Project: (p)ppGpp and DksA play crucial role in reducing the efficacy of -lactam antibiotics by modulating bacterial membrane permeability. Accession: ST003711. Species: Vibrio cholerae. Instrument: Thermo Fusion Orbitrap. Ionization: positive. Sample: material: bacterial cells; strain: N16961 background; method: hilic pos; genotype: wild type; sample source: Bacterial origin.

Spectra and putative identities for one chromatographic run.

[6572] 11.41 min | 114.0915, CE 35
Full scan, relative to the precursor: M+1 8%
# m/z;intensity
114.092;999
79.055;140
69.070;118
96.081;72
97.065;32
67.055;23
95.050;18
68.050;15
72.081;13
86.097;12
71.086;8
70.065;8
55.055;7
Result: Composition C6H12NO+; not identified further.
Fragment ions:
- m/z 114.092 C6H12NO+ (precursor)
- m/z 97.065 C6H9O+
- m/z 96.081 C6H10N+
- m/z 86.097 C5H12N+
- m/z 79.055 C6H7+
- m/z 72.081 C4H10N+
- m/z 71.086 C5H11+
- m/z 70.065 C4H8N+
- m/z 69.070 C5H9+
- m/z 68.050 C4H6N+
- m/z 67.055 C5H7+
- m/z 55.055 C4H7+

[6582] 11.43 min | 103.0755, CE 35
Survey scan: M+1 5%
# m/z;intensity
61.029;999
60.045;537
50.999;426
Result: Composition C5H11O2+; not identified further. Possibly formed in the source.
Fragment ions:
- m/z 61.029 C2H5O2+

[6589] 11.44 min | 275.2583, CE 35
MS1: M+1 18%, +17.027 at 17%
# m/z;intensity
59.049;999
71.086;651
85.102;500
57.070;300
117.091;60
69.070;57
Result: Likely formula C16H34O3 ([M+H]+, ion C16H35O3+).
Fragment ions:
- m/z 117.091 C6H13O2+
- m/z 85.102 C6H13+
- m/z 71.086 C5H11+
- m/z 69.070 C5H9+
- m/z 59.049 C3H7O+
- m/z 57.070 C4H9+
Chance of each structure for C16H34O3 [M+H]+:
- 1-(1-decoxypropan-2-yloxy)propan-2-ol, CCCCCCCCCCOCC(C)OCC(C)O, p=11%
- CC(C)CCCC(C)CCOCC(C)OCC(C)O (in silico), p=8%
- something else, p=81%

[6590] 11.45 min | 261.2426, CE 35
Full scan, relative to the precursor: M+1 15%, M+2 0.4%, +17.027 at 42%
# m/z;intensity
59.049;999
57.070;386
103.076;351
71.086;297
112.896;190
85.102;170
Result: Likely formula C15H32O3 ([M+H]+, ion C15H33O3+).
Fragment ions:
- m/z 103.076 C5H11O2+
- m/z 85.102 C6H13+
- m/z 71.086 C5H11+
- m/z 59.049 C3H7O+
- m/z 57.070 C4H9+
Chance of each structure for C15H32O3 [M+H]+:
- 1-[2-(2-methoxyethoxy)ethoxy]decane, CCCCCCCCCCOCCOCCOC, p=45%
- something else, p=55%

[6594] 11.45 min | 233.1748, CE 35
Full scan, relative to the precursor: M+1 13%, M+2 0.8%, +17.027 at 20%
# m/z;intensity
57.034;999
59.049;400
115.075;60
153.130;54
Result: Likely formula C12H24O4 ([M+H]+, ion C12H25O4+).
Fragment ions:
- m/z 115.075 C6H11O2+
- m/z 59.049 C3H7O+
- m/z 57.034 C3H5O+

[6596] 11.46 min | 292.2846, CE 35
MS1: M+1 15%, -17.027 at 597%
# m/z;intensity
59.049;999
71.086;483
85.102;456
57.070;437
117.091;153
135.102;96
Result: Likely formula C16H34O3 ([M+NH4]+, ion C16H38NO3+).
Fragment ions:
- m/z 135.102 C6H15O3+
- m/z 117.091 C6H13O2+
- m/z 85.102 C6H13+
- m/z 71.086 C5H11+
- m/z 59.049 C3H7O+
- m/z 57.070 C4H9+

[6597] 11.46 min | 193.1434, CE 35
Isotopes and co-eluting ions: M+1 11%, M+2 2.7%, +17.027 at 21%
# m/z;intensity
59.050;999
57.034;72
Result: Composition C9H21O4+; not identified further.
Fragment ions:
- m/z 59.050 C3H7O+
- m/z 57.034 C3H5O+
Chance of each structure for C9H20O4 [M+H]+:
- 2-[2-(2-hydroxypropoxy)propoxy]propan-1-ol, CC(O)COC(C)COC(C)CO, p=30%
- CC(CO)OCCCOCCCO (in silico), p=3%
- something else, p=67%

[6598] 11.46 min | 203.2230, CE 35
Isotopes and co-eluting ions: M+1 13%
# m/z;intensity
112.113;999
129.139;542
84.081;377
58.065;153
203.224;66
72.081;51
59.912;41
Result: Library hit: Spermine; C10H26N4; [M+H]+; NCCCNCCCCNCCCN.
Fragment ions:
- m/z 203.224 C10H27N4+ (precursor)
- m/z 129.139 C7H17N2+ (piece *CCCCNCCCN)
- m/z 84.081 C5H10N+
- m/z 72.081 C4H10N+
- m/z 58.065 C3H8N+

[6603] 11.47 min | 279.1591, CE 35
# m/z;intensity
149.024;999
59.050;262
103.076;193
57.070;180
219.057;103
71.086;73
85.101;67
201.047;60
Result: Composition C16H23O4+; not identified further.
Fragment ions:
- m/z 149.024 C8H5O3+
- m/z 103.076 C5H11O2+
- m/z 85.101 C6H13+
- m/z 71.086 C5H11+
- m/z 59.050 C3H7O+
- m/z 57.070 C4H9+
Chance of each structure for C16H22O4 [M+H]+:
- Dibutyl phthalate, CCCCOC(=O)c1ccccc1C(=O)OCCCC, p=30%
- Octyl hydrogen phthalate, CCCCCCCCOC(=O)c1ccccc1C(=O)O, p=8%
- Diisobutyl phthalate, CC(C)COC(=O)c1ccccc1C(=O)OCC(C)C, p=6%
- something else, p=56%

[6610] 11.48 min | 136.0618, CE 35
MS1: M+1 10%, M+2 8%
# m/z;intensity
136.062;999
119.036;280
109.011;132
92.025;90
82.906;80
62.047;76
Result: Composition C5H6N5+; not identified further.
Fragment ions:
- m/z 136.062 C5H6N5+ (precursor)
- m/z 119.036 C5H3N4+
- m/z 92.025 C4H2N3+

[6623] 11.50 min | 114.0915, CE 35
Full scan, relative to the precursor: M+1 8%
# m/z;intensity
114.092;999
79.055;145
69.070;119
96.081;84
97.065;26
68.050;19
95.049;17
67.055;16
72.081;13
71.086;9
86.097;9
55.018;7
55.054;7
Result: Composition C6H12NO+; not identified further.
Fragment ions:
- m/z 114.092 C6H12NO+ (precursor)
- m/z 97.065 C6H9O+
- m/z 96.081 C6H10N+
- m/z 86.097 C5H12N+
- m/z 79.055 C6H7+
- m/z 72.081 C4H10N+
- m/z 71.086 C5H11+
- m/z 69.070 C5H9+
- m/z 68.050 C4H6N+
- m/z 67.055 C5H7+
- m/z 55.054 C4H7+
- m/z 55.018 C3H3O+

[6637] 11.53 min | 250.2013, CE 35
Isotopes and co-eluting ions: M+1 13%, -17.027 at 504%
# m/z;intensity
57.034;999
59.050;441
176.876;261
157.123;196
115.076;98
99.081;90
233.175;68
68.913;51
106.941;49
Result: Ion formula probably C12H28NO4+.
Fragment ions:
- m/z 233.175 C12H25O4+
- m/z 157.123 C9H17O2+
- m/z 115.076 C6H11O2+
- m/z 99.081 C6H11O+
- m/z 59.050 C3H7O+
- m/z 57.034 C3H5O+
Chance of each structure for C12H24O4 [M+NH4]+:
- C=CCOCC(C)OCC(C)OCC(C)O, p=31%
- 2-[2-(2-prop-2-enoxypropoxy)propoxy]propan-1-ol, C=CCOC(C)COC(C)COC(C)CO, p=5%
- something else, p=64%

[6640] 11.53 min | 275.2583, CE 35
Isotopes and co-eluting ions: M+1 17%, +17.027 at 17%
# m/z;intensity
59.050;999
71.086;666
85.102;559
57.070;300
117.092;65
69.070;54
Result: Likely formula C16H34O3 ([M+H]+, ion C16H35O3+).
Fragment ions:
- m/z 117.092 C6H13O2+
- m/z 85.102 C6H13+
- m/z 71.086 C5H11+
- m/z 69.070 C5H9+
- m/z 59.050 C3H7O+
- m/z 57.070 C4H9+
Chance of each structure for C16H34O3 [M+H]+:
- 1-(1-decoxypropan-2-yloxy)propan-2-ol, CCCCCCCCCCOCC(C)OCC(C)O, p=11%
- CC(C)CCCC(C)CCOCC(C)OCC(C)O (in silico), p=8%
- something else, p=81%

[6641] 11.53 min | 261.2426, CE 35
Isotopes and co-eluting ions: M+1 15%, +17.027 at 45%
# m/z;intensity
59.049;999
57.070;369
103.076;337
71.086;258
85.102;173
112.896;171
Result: Likely formula C15H32O3 ([M+H]+, ion C15H33O3+). Class: Organooxygen compounds.
Fragment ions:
- m/z 103.076 C5H11O2+
- m/z 85.102 C6H13+
- m/z 71.086 C5H11+
- m/z 59.049 C3H7O+
- m/z 57.070 C4H9+
Chance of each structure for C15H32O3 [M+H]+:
- 1-[2-(2-methoxyethoxy)ethoxy]decane, CCCCCCCCCCOCCOCCOC, p=45%
- something else, p=55%

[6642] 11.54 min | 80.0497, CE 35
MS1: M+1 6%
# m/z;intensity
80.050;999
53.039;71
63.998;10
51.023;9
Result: Composition C5H6N+; not identified further.
Fragment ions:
- m/z 80.050 C5H6N+ (precursor)
- m/z 53.039 C4H5+
- m/z 51.023 C4H3+

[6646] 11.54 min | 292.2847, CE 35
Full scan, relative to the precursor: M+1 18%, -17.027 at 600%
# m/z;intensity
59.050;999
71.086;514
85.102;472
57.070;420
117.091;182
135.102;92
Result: Likely formula C16H34O3 ([M+NH4]+, ion C16H38NO3+).
Fragment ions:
- m/z 135.102 C6H15O3+
- m/z 117.091 C6H13O2+
- m/z 85.102 C6H13+
- m/z 71.086 C5H11+
- m/z 59.050 C3H7O+
- m/z 57.070 C4H9+

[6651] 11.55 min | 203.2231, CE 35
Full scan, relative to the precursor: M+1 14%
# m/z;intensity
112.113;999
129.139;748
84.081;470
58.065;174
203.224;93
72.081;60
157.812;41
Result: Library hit: Spermine; C10H26N4; [M+H]+; NCCCNCCCCNCCCN.
Fragment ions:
- m/z 203.224 C10H27N4+ (precursor)
- m/z 129.139 C7H17N2+ (piece *CCCCNCCCN)
- m/z 84.081 C5H10N+
- m/z 72.081 C4H10N+
- m/z 58.065 C3H8N+

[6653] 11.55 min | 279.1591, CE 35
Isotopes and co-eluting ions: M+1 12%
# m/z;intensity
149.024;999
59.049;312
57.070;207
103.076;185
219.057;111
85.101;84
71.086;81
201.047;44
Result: Likely formula C16H22O4 ([M+H]+, ion C16H23O4+).
Fragment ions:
- m/z 149.024 C8H5O3+
- m/z 103.076 C5H11O2+
- m/z 85.101 C6H13+
- m/z 71.086 C5H11+
- m/z 59.049 C3H7O+
- m/z 57.070 C4H9+
Chance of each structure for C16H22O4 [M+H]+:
- Octyl hydrogen phthalate, CCCCCCCCOC(=O)c1ccccc1C(=O)O, p=15%
- Dibutyl phthalate, CCCCOC(=O)c1ccccc1C(=O)OCCCC, p=7%
- Diisobutyl phthalate, CC(C)COC(=O)c1ccccc1C(=O)OCC(C)C, p=7%
- something else, p=71%

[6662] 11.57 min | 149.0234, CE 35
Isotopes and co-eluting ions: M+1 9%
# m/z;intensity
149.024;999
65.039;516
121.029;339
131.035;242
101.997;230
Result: Composition C8H5O3+; not identified further.
Fragment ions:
- m/z 149.024 C8H5O3+ (precursor)
- m/z 121.029 C7H5O2+
- m/z 65.039 C5H5+

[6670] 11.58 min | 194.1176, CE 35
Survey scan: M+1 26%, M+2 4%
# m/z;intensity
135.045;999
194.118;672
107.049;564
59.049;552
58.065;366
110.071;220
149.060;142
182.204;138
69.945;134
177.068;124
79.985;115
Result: Composition C11H16NO2+; not identified further.
Fragment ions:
- m/z 194.118 C11H16NO2+ (precursor)
- m/z 149.060 C9H9O2+
- m/z 135.045 C8H7O2+
- m/z 107.049 C7H7O+
- m/z 59.049 C3H7O+
- m/z 58.065 C3H8N+
Chance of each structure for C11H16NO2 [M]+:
- (4-carboxyphenyl)methyl-trimethylazanium, C[N+](C)(C)Cc1ccc(C(=O)O)cc1, p=33%
- something else, p=67%

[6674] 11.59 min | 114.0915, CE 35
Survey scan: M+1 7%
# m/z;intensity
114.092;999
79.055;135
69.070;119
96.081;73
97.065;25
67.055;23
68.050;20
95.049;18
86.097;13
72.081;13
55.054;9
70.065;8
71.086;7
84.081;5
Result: Composition C6H12NO+; not identified further.
Fragment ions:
- m/z 114.092 C6H12NO+ (precursor)
- m/z 97.065 C6H9O+
- m/z 96.081 C6H10N+
- m/z 86.097 C5H12N+
- m/z 84.081 C5H10N+
- m/z 79.055 C6H7+
- m/z 72.081 C4H10N+
- m/z 71.086 C5H11+
- m/z 70.065 C4H8N+
- m/z 69.070 C5H9+
- m/z 68.050 C4H6N+
- m/z 67.055 C5H7+
- m/z 55.054 C4H7+

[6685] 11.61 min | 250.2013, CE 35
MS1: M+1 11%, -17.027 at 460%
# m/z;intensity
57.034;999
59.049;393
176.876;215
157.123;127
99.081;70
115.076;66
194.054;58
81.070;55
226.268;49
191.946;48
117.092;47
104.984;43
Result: Ion formula probably C12H28NO4+.
Fragment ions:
- m/z 157.123 C9H17O2+
- m/z 117.092 C6H13O2+
- m/z 115.076 C6H11O2+
- m/z 99.081 C6H11O+
- m/z 81.070 C6H9+
- m/z 59.049 C3H7O+
- m/z 57.034 C3H5O+
